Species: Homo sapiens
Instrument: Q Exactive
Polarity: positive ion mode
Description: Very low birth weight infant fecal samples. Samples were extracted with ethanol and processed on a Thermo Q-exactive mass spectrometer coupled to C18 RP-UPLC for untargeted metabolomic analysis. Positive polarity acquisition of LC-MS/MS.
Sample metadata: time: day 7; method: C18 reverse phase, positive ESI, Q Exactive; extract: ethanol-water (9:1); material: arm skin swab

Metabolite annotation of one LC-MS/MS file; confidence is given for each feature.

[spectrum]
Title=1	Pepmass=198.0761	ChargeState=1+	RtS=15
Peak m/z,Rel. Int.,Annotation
73.029,0.097,C3H5O2+
85.029,0.328,C4H5O2+
87.044,0.102,C4H7O2+
97.029,0.074,C5H5O2+
112.039,0.100,C5H6NO2+
126.055,0.140,C6H8NO2+
127.039,0.149,C6H7O3+
140.071,0.076,C7H10NO2+
145.050,0.121,C6H9O4+
198.076,1.000,precursor
ID: Ion C9H12NO4+; neutral C9H11NO4, RDBE 5; structure open.

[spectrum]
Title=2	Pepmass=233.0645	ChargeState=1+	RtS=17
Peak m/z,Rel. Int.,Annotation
73.029,0.043,C3H5O2+
85.029,0.040,C4H5O2+
133.035,0.089,
143.019,0.095,C2H7O7+
161.030,0.105,
187.045,0.036,
191.040,0.037,
201.037,0.331,C6H10NaO6+
215.057,0.047,
233.065,1.000,precursor
ID: Likely formula C7H14O7 ([M+Na]+, ion C7H14NaO7+). Confidence 0.90.

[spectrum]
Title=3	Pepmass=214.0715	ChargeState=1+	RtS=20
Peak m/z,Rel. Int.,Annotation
70.066,0.046,C4H8N+
113.964,0.105,
126.055,0.080,C6H8NO2+
152.071,0.229,C8H10NO2+
153.055,0.075,C8H9O3+
166.050,0.051,C8H8NO3+
170.045,0.131,C7H8NO4+
184.061,0.298,C8H10NO4+
196.061,0.062,C9H10NO4+
214.071,1.000,precursor
ID: The ion is C9H12NO5+. Confidence 0.92.

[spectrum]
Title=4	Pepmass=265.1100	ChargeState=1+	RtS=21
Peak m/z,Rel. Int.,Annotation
81.045,0.031,
122.072,1.000,C6H8N3+
123.056,0.126,C6H7N2O+
123.075,0.063,
144.048,0.381,C6H10NOS+
ID: The ion is C12H17N4OS+. Confidence 1.00.

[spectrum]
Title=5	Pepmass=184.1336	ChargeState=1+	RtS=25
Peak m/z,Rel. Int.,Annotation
87.044,0.131,C4H7O2+
95.049,0.170,C6H7O+
97.065,0.087,C6H9O+
98.060,0.391,C5H8NO+
113.964,0.161,
116.071,0.745,C5H10NO2+
123.044,0.107,
123.081,0.072,
125.060,0.123,C7H9O2+
184.134,1.000,precursor
ID: Likely formula C10H17NO2 ([M+H]+, ion C10H18NO2+). Confidence 0.90.

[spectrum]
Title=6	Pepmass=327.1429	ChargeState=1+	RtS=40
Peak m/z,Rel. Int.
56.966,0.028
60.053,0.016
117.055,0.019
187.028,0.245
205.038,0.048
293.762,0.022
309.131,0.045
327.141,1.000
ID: Not annotated.

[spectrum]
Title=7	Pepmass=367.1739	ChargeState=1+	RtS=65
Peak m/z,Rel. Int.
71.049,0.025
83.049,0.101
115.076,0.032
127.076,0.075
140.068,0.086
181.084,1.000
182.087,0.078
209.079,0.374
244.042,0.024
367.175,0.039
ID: Unassigned.

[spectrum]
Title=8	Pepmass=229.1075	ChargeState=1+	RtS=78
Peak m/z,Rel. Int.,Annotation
85.065,0.763,C5H9O+
109.065,0.577,C7H9O+
121.101,0.340,
123.081,0.724,
141.055,0.933,C7H9O3+
151.076,0.517,C9H11O2+
165.091,0.662,C10H13O2+
167.107,1.000,C10H15O2+
193.086,0.448,C11H13O3+
195.066,0.901,C10H11O4+
ID: Best ion formula, uncertain: C11H17O5+. Confidence 0.82.
